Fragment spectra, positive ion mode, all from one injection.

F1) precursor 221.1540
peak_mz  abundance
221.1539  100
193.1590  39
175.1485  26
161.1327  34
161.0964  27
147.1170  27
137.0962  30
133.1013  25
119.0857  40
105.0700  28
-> The ion is C14H21O2+. Eluted at 590 s.
Peak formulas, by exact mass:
  m/z 105.0700 C8H9+ loss of C6H12O2
  m/z 119.0857 C9H11+ loss of C5H10O2
  m/z 133.1013 C10H13+ loss of C4H8O2
  m/z 137.0962 C9H13O+ loss of C5H8O
  m/z 147.1170 C11H15+ loss of C3H6O2
  m/z 161.0964 C11H13O+ loss of C3H8O
  m/z 161.1327 C12H17+ loss of C2H4O2
  m/z 175.1485 C13H19+ loss of CH2O2
  m/z 193.1590 C13H21O+ loss of CO
  m/z 221.1539 precursor

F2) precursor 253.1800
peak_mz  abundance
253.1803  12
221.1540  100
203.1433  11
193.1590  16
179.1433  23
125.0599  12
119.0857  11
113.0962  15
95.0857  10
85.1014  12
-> Likely formula C15H24O3 ([M+H]+, ion C15H25O3+). Class: Fatty Acyls. Eluted at 593 s.
Peak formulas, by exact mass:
  m/z 85.1014 C6H13+ loss of C9H12O3
  m/z 95.0857 C7H11+ loss of C8H14O3
  m/z 113.0962 C7H13O+ loss of C8H12O2
  m/z 119.0857 C9H11+ loss of C6H14O3
  m/z 125.0599 C7H9O2+ loss of C8H16O
  m/z 179.1433 C12H19O+ loss of C3H6O2
  m/z 193.1590 C13H21O+ loss of C2H4O2
  m/z 203.1433 C14H19O+ loss of CH6O2
  m/z 221.1540 C14H21O2+ loss of CH4O
  m/z 253.1803 precursor

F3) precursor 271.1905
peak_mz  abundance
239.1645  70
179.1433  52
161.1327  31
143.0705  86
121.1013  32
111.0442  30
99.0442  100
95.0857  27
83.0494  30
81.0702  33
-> Likely formula C15H26O4 ([M+H]+, ion C15H27O4+). Eluted at 595 s.
Peak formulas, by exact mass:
  m/z 81.0702 C6H9+ loss of C9H18O4
  m/z 83.0494 C5H7O+ loss of C10H20O3
  m/z 95.0857 C7H11+ loss of C8H16O4
  m/z 99.0442 C5H7O2+ loss of C10H20O2
  m/z 111.0442 C6H7O2+ loss of C9H20O2
  m/z 121.1013 C9H13+ loss of C6H14O4
  m/z 143.0705 C7H11O3+ loss of C8H16O
  m/z 161.1327 C12H17+ loss of C3H10O4
  m/z 179.1433 C12H19O+ loss of C3H8O3
  m/z 239.1645 C14H23O3+ loss of CH4O

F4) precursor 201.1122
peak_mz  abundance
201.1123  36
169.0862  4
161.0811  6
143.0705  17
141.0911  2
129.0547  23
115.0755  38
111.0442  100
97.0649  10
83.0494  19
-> The ion is C10H17O4+. Eluted at 599 s.
Peak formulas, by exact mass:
  m/z 83.0494 C5H7O+ loss of C5H10O3
  m/z 97.0649 C6H9O+ loss of C4H8O3
  m/z 111.0442 C6H7O2+ loss of C4H10O2
  m/z 115.0755 C6H11O2+ loss of C4H6O2
  m/z 129.0547 C6H9O3+ loss of C4H8O
  m/z 143.0705 C7H11O3+ loss of C3H6O
  m/z 161.0811 C7H13O4+ loss of C3H4
  m/z 169.0862 C9H13O3+ loss of CH4O
  m/z 201.1123 precursor

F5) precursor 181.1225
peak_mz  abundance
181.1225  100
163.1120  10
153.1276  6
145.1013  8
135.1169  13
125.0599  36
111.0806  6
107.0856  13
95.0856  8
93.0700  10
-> Likely formula C11H16O2 ([M+H]+, ion C11H17O2+). Eluted at 599 s.
Peak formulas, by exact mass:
  m/z 93.0700 C7H9+ loss of C4H8O2
  m/z 95.0856 C7H11+ loss of C4H6O2
  m/z 107.0856 C8H11+ loss of C3H6O2
  m/z 111.0806 C7H11O+ loss of C4H6O
  m/z 125.0599 C7H9O2+ loss of C4H8
  m/z 135.1169 C10H15+ loss of CH2O2
  m/z 145.1013 C11H13+ loss of 2 H2O
  m/z 153.1276 C10H17O+ loss of CO
  m/z 163.1120 C11H15O+ loss of H2O
  m/z 181.1225 precursor

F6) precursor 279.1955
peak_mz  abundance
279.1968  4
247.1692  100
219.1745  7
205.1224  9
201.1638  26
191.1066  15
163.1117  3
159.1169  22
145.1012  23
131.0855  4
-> The ion is C17H27O3+. Eluted at 620 s.
Peak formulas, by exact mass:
  m/z 131.0855 C10H11+ loss of C7H16O3
  m/z 145.1012 C11H13+ loss of C6H14O3
  m/z 159.1169 C12H15+ loss of C5H12O3
  m/z 191.1066 C12H15O2+ loss of C5H12O
  m/z 201.1638 C15H21+ loss of C2H6O3
  m/z 205.1224 C13H17O2+ loss of C4H10O
  m/z 219.1745 C15H23O+ loss of C2H4O2
  m/z 247.1692 C16H23O2+ loss of CH4O
  m/z 279.1968 precursor

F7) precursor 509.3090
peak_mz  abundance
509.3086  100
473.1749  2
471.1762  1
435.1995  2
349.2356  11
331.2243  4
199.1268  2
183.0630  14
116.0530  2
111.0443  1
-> Likely formula C26H46O8 ([M+Na]+, ion C26H46NaO8+). Eluted at 624 s.
Peak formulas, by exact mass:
  m/z 111.0443 C6H7O2+
  m/z 183.0630 C7H12NaO4+
  m/z 331.2243 C19H32NaO3+ loss of C7H14O5
  m/z 349.2356 C19H34NaO4+ loss of C7H12O4
  m/z 509.3086 precursor

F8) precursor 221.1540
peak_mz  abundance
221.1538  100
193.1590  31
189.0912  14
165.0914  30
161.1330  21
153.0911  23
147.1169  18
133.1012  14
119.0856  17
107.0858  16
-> Likely formula C14H20O2 ([M+H]+, ion C14H21O2+). Eluted at 630 s.
Peak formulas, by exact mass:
  m/z 107.0858 C8H11+ loss of C6H10O2
  m/z 119.0856 C9H11+ loss of C5H10O2
  m/z 133.1012 C10H13+ loss of C4H8O2
  m/z 147.1169 C11H15+ loss of C3H6O2
  m/z 153.0911 C9H13O2+ loss of C5H8
  m/z 161.1330 C12H17+ loss of C2H4O2
  m/z 165.0914 C10H13O2+ loss of C4H8
  m/z 193.1590 C13H21O+ loss of CO
  m/z 221.1538 precursor

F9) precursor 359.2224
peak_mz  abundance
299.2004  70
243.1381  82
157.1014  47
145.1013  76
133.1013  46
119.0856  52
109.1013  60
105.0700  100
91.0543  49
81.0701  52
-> Level 3: related to the [M+H]+ ion of 9-hydroxy-1,4a-dimethyl-7-propan-2-yl-2,3,4,9,10,10a-hexahydrophenanthrene-1-carboxylic acid, CC(C)c1ccc2c(c1)C(O)CC1C(C)(C(=O)O)CCCC21C, with +C2H2O (+42.0106 Da). Formula C22H30O4, [M+H]+. The link is tentative. Eluted at 631 s.
Peak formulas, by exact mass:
  m/z 81.0701 C6H9+
  m/z 91.0543 C7H7+
  m/z 105.0700 C8H9+
  m/z 109.1013 C8H13+
  m/z 119.0856 C9H11+
  m/z 133.1013 C10H13+
  m/z 145.1013 C11H13+
  m/z 157.1014 C12H13+

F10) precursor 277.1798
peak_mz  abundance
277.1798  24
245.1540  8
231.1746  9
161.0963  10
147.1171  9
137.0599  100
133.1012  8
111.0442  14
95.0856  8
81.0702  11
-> The ion is C17H25O3+. Eluted at 641 s.
Peak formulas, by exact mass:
  m/z 81.0702 C6H9+ loss of C11H16O3
  m/z 95.0856 C7H11+ loss of C10H14O3
  m/z 111.0442 C6H7O2+ loss of C11H18O
  m/z 133.1012 C10H13+ loss of C7H12O3
  m/z 137.0599 C8H9O2+ loss of C9H16O
  m/z 147.1171 C11H15+ loss of C6H10O3
  m/z 161.0963 C11H13O+ loss of C6H12O2
  m/z 231.1746 C16H23O+ loss of CH2O2
  m/z 245.1540 C16H21O2+ loss of CH4O
  m/z 277.1798 precursor

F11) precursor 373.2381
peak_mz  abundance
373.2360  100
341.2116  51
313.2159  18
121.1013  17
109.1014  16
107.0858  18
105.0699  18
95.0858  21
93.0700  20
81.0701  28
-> The ion is C23H33O4+. Eluted at 649 s.
Peak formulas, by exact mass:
  m/z 81.0701 C6H9+
  m/z 93.0700 C7H9+
  m/z 95.0858 C7H11+
  m/z 105.0699 C8H9+
  m/z 107.0858 C8H11+
  m/z 109.1014 C8H13+
  m/z 121.1013 C9H13+
  m/z 313.2159 C21H29O2+ loss of C2H4O2
  m/z 341.2116 C22H29O3+ loss of CH4O
  m/z 373.2360 precursor

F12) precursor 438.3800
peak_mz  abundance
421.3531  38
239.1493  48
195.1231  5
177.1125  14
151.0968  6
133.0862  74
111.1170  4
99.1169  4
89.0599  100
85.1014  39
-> Likely formula C23H48O6 ([M+NH4]+, ion C23H52NO6+). Class: Organooxygen compounds. Eluted at 650 s.
Peak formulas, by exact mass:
  m/z 85.1014 C6H13+
  m/z 111.1170 C8H15+
  m/z 151.0968 C6H15O4+
  m/z 195.1231 C8H19O5+
  m/z 239.1493 C10H23O6+ loss of C13H29N
  m/z 421.3531 C23H49O6+ loss of NH3
Structure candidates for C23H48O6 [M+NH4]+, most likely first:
  2-[2-[2-[2-(2-tridecoxyethoxy)ethoxy]ethoxy]ethoxy]ethanol, CCCCCCCCCCCCCOCCOCCOCCOCCOCCO (0.30)
  none of these (0.70)

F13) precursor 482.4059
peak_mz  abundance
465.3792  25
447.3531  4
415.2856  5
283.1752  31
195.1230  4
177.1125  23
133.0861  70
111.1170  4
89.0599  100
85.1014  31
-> Likely formula C25H52O7 ([M+NH4]+, ion C25H56NO7+). Class: Organooxygen compounds. Eluted at 651 s.
Peak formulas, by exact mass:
  m/z 85.1014 C6H13+
  m/z 195.1230 C8H19O5+
  m/z 283.1752 C12H27O7+ loss of C13H29N
  m/z 465.3792 C25H53O7+ loss of NH3
Structure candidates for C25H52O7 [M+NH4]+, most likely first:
  CCCCCCCCCCCCCOCCOCCOCCOCCOCCOCCO (0.30)
  CC(C)CCCCCCCCCCOCCOCCOCCOCCOCCOCCO (0.09)
  none of these (0.61)

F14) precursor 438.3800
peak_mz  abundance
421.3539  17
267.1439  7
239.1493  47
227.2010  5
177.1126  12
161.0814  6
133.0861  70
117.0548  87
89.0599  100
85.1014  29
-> Likely formula C23H48O6 ([M+NH4]+, ion C23H52NO6+). Class: Organooxygen compounds. Eluted at 657 s.
Peak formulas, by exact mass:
  m/z 85.1014 C6H13+
  m/z 117.0548 C5H9O3+
  m/z 161.0814 C7H13O4+
  m/z 227.2010 C14H27O2+
  m/z 239.1493 C10H23O6+ loss of C13H29N
  m/z 421.3539 C23H49O6+ loss of NH3
Structure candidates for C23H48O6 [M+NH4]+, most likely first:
  2-[2-[2-[2-(2-tridecoxyethoxy)ethoxy]ethoxy]ethoxy]ethanol, CCCCCCCCCCCCCOCCOCCOCCOCCOCCO (0.30)
  none of these (0.70)

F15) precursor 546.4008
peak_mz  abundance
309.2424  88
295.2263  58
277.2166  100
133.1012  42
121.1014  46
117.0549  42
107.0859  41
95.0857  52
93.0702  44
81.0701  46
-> Likely formula C29H52O8 ([M+NH4]+, ion C29H56NO8+). Eluted at 658 s.
Peak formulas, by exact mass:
  m/z 81.0701 C6H9+
  m/z 93.0702 C7H9+
  m/z 95.0857 C7H11+
  m/z 107.0859 C8H11+
  m/z 117.0549 C5H9O3+
  m/z 121.1014 C9H13+
  m/z 133.1012 C10H13+
  m/z 277.2166 C18H29O2+
  m/z 295.2263 C18H31O3+
  m/z 309.2424 C19H33O3+

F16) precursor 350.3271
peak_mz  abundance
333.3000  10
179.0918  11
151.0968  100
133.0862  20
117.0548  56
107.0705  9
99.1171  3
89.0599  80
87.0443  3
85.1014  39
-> Likely formula C19H40O4 ([M+NH4]+, ion C19H44NO4+). Class: Organooxygen compounds. Eluted at 661 s.
Peak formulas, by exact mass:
  m/z 85.1014 C6H13+
  m/z 107.0705 C4H11O3+
  m/z 117.0548 C5H9O3+
  m/z 151.0968 C6H15O4+ loss of C13H29N
  m/z 333.3000 C19H41O4+ loss of NH3
Structure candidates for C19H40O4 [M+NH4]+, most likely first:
  2-[2-(2-tridecoxyethoxy)ethoxy]ethanol, CCCCCCCCCCCCCOCCOCCOCCO (0.48)
  none of these (0.52)

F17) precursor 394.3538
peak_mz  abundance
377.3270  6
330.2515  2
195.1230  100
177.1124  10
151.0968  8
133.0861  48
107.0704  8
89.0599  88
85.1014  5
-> Likely formula C21H44O5 ([M+NH4]+, ion C21H48NO5+). Class: Organooxygen compounds. Eluted at 663 s.
Peak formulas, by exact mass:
  m/z 85.1014 C6H13+
  m/z 107.0704 C4H11O3+
  m/z 151.0968 C6H15O4+
  m/z 195.1230 C8H19O5+ loss of C13H29N
  m/z 377.3270 C21H45O5+ loss of NH3
Structure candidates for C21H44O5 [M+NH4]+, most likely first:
  2-[2-[2-(2-tridecoxyethoxy)ethoxy]ethoxy]ethanol, CCCCCCCCCCCCCOCCOCCOCCOCCO (0.13)
  2-[2-[2-(2-tridecan-7-yloxyethoxy)ethoxy]ethoxy]ethanol, CCCCCCC(CCCCCC)OCCOCCOCCOCCO (0.06)
  CCCCCCCCCCCC(C)OCCOCCOCCOCCO (in silico) (0.04)
  none of these (0.77)

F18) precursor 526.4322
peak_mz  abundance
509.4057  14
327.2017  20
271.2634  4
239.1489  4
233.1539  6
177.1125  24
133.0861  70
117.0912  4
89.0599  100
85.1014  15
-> Likely formula C27H56O8 ([M+NH4]+, ion C27H60NO8+). Eluted at 665 s.
Peak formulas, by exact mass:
  m/z 85.1014 C6H13+
  m/z 117.0912 C6H13O2+
  m/z 233.1539 C15H21O2+
  m/z 327.2017 C14H31O8+ loss of C13H29N
  m/z 509.4057 C27H57O8+ loss of NH3
Structure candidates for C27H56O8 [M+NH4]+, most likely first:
  CCCCCCCCCCCCCOCCOCCOCCOCCOCCOCCOCCO (0.19)
  CCCCCCCCCCCC(C)OCCOCCOCCOCCOCCOCCOCCO (in silico) (0.10)
  none of these (0.71)

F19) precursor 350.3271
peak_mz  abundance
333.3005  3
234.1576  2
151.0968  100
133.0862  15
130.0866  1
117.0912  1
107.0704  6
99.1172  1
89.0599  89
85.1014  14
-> Likely formula C19H40O4 ([M+NH4]+, ion C19H44NO4+). Class: Organooxygen compounds. Eluted at 666 s.
Peak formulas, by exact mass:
  m/z 85.1014 C6H13+
  m/z 107.0704 C4H11O3+
  m/z 151.0968 C6H15O4+ loss of C13H29N
Structure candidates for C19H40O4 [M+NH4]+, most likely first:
  2-[2-(2-tridecoxyethoxy)ethoxy]ethanol, CCCCCCCCCCCCCOCCOCCOCCO (0.50)
  2-[2-(2-tridecan-2-yloxyethoxy)ethoxy]ethanol, CCCCCCCCCCCC(C)OCCOCCOCCO (0.09)
  none of these (0.41)

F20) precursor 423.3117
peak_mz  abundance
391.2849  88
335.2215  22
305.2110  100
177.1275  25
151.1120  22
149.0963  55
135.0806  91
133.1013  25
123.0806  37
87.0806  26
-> The ion is C25H43O5+. Eluted at 669 s.
Peak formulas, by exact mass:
  m/z 87.0806 C5H11O+
  m/z 123.0806 C8H11O+
  m/z 133.1013 C10H13+
  m/z 135.0806 C9H11O+
  m/z 149.0963 C10H13O+
  m/z 151.1120 C10H15O+
  m/z 177.1275 C12H17O+
  m/z 305.2110 C19H29O3+ loss of C6H14O2
  m/z 335.2215 C20H31O4+ loss of C5H12O
  m/z 391.2849 C24H39O4+ loss of CH4O

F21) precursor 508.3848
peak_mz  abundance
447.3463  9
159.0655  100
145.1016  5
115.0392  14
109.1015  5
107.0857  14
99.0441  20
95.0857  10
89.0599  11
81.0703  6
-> Likely formula C26H50O8 ([M+NH4]+, ion C26H54NO8+). Eluted at 683 s.
Peak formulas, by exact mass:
  m/z 81.0703 C6H9+
  m/z 89.0599 C4H9O2+
  m/z 95.0857 C7H11+
  m/z 99.0441 C5H7O2+
  m/z 107.0857 C8H11+
  m/z 109.1015 C8H13+
  m/z 115.0392 C5H7O3+
  m/z 145.1016 C11H13+
  m/z 159.0655 C7H11O4+
Structure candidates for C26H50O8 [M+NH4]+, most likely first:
  CCCCCCCCCCCCCOCCOCCOCCOCCOC(=O)CCC(=O)OC (in silico) (0.19)
  none of these (0.81)

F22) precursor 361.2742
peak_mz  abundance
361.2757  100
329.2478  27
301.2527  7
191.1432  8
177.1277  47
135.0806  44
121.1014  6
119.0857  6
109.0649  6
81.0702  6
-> The ion is C23H37O3+. Class: Fatty Acyls. Eluted at 684 s.
Peak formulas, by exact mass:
  m/z 81.0702 C6H9+
  m/z 109.0649 C7H9O+
  m/z 119.0857 C9H11+
  m/z 121.1014 C9H13+
  m/z 135.0806 C9H11O+
  m/z 177.1277 C12H17O+ loss of C11H20O2
  m/z 191.1432 C13H19O+ loss of C10H18O2
  m/z 301.2527 C21H33O+ loss of C2H4O2
  m/z 329.2478 C22H33O2+ loss of CH4O
  m/z 361.2757 precursor

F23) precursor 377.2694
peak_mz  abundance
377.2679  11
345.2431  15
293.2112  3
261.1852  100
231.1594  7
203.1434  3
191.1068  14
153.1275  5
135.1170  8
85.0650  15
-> The ion is C23H37O4+. Eluted at 686 s.
Peak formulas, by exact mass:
  m/z 85.0650 C5H9O+
  m/z 135.1170 C10H15+
  m/z 153.1275 C10H17O+
  m/z 191.1068 C12H15O2+ loss of C11H22O2
  m/z 231.1594 C12H23O4+ loss of C11H14
  m/z 261.1852 C17H25O2+ loss of C6H12O2
  m/z 345.2431 C22H33O3+ loss of CH4O
  m/z 377.2679 precursor

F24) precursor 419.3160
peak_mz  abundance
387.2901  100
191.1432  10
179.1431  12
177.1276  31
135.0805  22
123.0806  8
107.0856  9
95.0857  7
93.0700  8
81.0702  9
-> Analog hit: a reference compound | COC(=O)CCC(C)C1CCC2C3CC(=O)C4CC(O)CCC4(C)C3CCC12C | [M+H]+ | delta +14.0157 | +CH2. So [M+H]+ of C26H42O4. The formula is firmer than the structure. Eluted at 692 s.
Peak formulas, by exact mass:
  m/z 81.0702 C6H9+
  m/z 93.0700 C7H9+
  m/z 95.0857 C7H11+
  m/z 107.0856 C8H11+
  m/z 123.0806 C8H11O+
  m/z 135.0805 C9H11O+
  m/z 177.1276 C12H17O+
  m/z 191.1432 C13H19O+
  m/z 387.2901 C25H39O3+ loss of CH4O

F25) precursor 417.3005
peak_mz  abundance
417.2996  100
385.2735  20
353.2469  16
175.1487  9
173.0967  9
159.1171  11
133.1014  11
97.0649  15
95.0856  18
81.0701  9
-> The ion is C26H41O4+. Eluted at 697 s.
Peak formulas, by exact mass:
  m/z 81.0701 C6H9+
  m/z 95.0856 C7H11+
  m/z 97.0649 C6H9O+
  m/z 133.1014 C10H13+
  m/z 159.1171 C12H15+
  m/z 173.0967 C12H13O+
  m/z 175.1487 C13H19+
  m/z 353.2469 C24H33O2+ loss of C2H8O2
  m/z 385.2735 C25H37O3+ loss of CH4O
  m/z 417.2996 precursor

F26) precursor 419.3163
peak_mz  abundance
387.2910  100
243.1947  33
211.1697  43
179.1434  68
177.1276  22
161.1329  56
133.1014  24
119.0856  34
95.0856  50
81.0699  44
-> The ion is C26H43O4+. Eluted at 698 s.
Peak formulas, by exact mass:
  m/z 81.0699 C6H9+
  m/z 95.0856 C7H11+
  m/z 119.0856 C9H11+
  m/z 133.1014 C10H13+
  m/z 161.1329 C12H17+
  m/z 177.1276 C12H17O+
  m/z 179.1434 C12H19O+
  m/z 211.1697 C13H23O2+
  m/z 387.2910 C25H39O3+ loss of CH4O

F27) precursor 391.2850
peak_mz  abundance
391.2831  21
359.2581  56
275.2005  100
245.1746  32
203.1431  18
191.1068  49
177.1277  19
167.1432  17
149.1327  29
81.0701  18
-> Ion formula probably C24H39O4+. Eluted at 698 s.
Peak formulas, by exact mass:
  m/z 81.0701 C6H9+
  m/z 149.1327 C11H17+
  m/z 167.1432 C11H19O+
  m/z 177.1277 C12H17O+
  m/z 191.1068 C12H15O2+
  m/z 203.1431 C14H19O+ loss of C10H20O3
  m/z 245.1746 C13H25O4+ loss of C11H14
  m/z 275.2005 C18H27O2+ loss of C6H12O2
  m/z 359.2581 C23H35O3+ loss of CH4O
  m/z 391.2831 precursor

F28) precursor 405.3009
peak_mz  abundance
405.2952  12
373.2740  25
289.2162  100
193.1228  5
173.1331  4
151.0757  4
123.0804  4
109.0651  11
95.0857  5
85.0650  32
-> The ion is C25H41O4+. Eluted at 699 s.
Peak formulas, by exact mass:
  m/z 85.0650 C5H9O+
  m/z 95.0857 C7H11+
  m/z 109.0651 C7H9O+
  m/z 151.0757 C9H11O2+
  m/z 193.1228 C12H17O2+
  m/z 289.2162 C19H29O2+ loss of C6H12O2
  m/z 373.2740 C24H37O3+ loss of CH4O

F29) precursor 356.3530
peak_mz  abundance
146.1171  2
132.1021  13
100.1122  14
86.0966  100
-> Likely formula C22H45NO2 ([M+H]+, ion C22H46NO2+). Class: Carboxylic acids and derivatives. Eluted at 738 s.
Peak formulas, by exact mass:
  m/z 86.0966 C5H12N+
  m/z 100.1122 C6H14N+
  m/z 132.1021 C6H14NO2+

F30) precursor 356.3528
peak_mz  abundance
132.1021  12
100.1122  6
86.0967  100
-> Likely formula C22H45NO2 ([M+H]+, ion C22H46NO2+). Class: Carboxylic acids and derivatives. Eluted at 744 s.
Peak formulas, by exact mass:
  m/z 86.0967 C5H12N+
  m/z 100.1122 C6H14N+
  m/z 132.1021 C6H14NO2+

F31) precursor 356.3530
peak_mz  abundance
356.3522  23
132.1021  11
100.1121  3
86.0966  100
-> Likely formula C22H45NO2 ([M+H]+, ion C22H46NO2+). Class: Carboxylic acids and derivatives. Eluted at 750 s.
Peak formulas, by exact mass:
  m/z 86.0966 C5H12N+
  m/z 132.1021 C6H14NO2+
  m/z 356.3522 precursor

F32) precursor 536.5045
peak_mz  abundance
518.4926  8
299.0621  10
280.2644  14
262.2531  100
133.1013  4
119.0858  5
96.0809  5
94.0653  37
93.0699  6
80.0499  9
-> Likely formula C34H65NO3 ([M+H]+, ion C34H66NO3+). Eluted at 753 s.
Peak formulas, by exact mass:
  m/z 80.0499 C5H6N+
  m/z 93.0699 C7H9+
  m/z 94.0653 C6H8N+
  m/z 96.0809 C6H10N+
  m/z 119.0858 C9H11+
  m/z 133.1013 C10H13+
  m/z 262.2531 C18H32N+
  m/z 280.2644 C18H34NO+
  m/z 518.4926 C34H64NO2+ loss of H2O

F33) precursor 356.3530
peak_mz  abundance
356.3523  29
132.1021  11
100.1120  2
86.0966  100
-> Likely formula C22H45NO2 ([M+H]+, ion C22H46NO2+). Class: Carboxylic acids and derivatives. Eluted at 755 s.
Peak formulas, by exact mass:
  m/z 86.0966 C5H12N+
  m/z 132.1021 C6H14NO2+
  m/z 356.3523 precursor

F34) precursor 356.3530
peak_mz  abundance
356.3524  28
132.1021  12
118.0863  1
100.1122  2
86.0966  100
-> Likely formula C22H45NO2 ([M+H]+, ion C22H46NO2+). Eluted at 761 s.
Peak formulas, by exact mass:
  m/z 86.0966 C5H12N+
  m/z 132.1021 C6H14NO2+
  m/z 356.3524 precursor

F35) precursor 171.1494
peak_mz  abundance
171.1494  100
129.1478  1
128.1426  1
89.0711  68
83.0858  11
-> Likely formula C9H18N2O ([M+H]+, ion C9H19N2O+). Eluted at 762 s.
Peak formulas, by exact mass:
  m/z 83.0858 C6H11+ loss of C3H8N2O
  m/z 89.0711 C3H9N2O+ loss of C6H10
  m/z 171.1494 precursor

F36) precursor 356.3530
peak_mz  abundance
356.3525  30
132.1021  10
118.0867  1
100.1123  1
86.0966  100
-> Likely formula C22H45NO2 ([M+H]+, ion C22H46NO2+). Eluted at 768 s.
Peak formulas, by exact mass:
  m/z 86.0966 C5H12N+
  m/z 132.1021 C6H14NO2+
  m/z 356.3525 precursor

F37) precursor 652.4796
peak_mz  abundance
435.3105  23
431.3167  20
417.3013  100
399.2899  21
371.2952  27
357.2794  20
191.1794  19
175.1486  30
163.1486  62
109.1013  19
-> Likely formula C37H62O8 ([M+NH4]+, ion C37H66NO8+). Eluted at 768 s.
Peak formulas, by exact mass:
  m/z 109.1013 C8H13+
  m/z 163.1486 C12H19+
  m/z 175.1486 C13H19+
  m/z 191.1794 C14H23+
  m/z 357.2794 C24H37O2+
  m/z 371.2952 C25H39O2+
  m/z 417.3013 C26H41O4+
  m/z 431.3167 C27H43O4+
  m/z 435.3105 C26H43O5+

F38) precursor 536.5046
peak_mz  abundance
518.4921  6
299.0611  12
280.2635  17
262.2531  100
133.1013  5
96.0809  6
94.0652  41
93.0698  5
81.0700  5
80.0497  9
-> Likely formula C34H65NO3 ([M+H]+, ion C34H66NO3+). Eluted at 769 s.
Peak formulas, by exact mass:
  m/z 80.0497 C5H6N+
  m/z 81.0700 C6H9+
  m/z 93.0698 C7H9+
  m/z 94.0652 C6H8N+
  m/z 96.0809 C6H10N+
  m/z 133.1013 C10H13+
  m/z 262.2531 C18H32N+
  m/z 280.2635 C18H34NO+

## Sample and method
Source given for the study: environmental samples
Mass spectrometer: Q Exactive
Study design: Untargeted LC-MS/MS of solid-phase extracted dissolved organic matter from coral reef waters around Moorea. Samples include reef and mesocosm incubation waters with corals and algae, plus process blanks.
Setting: coral reef, Moorea
Material: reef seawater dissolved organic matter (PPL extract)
Extract: solid-phase extraction (PPL)
Study: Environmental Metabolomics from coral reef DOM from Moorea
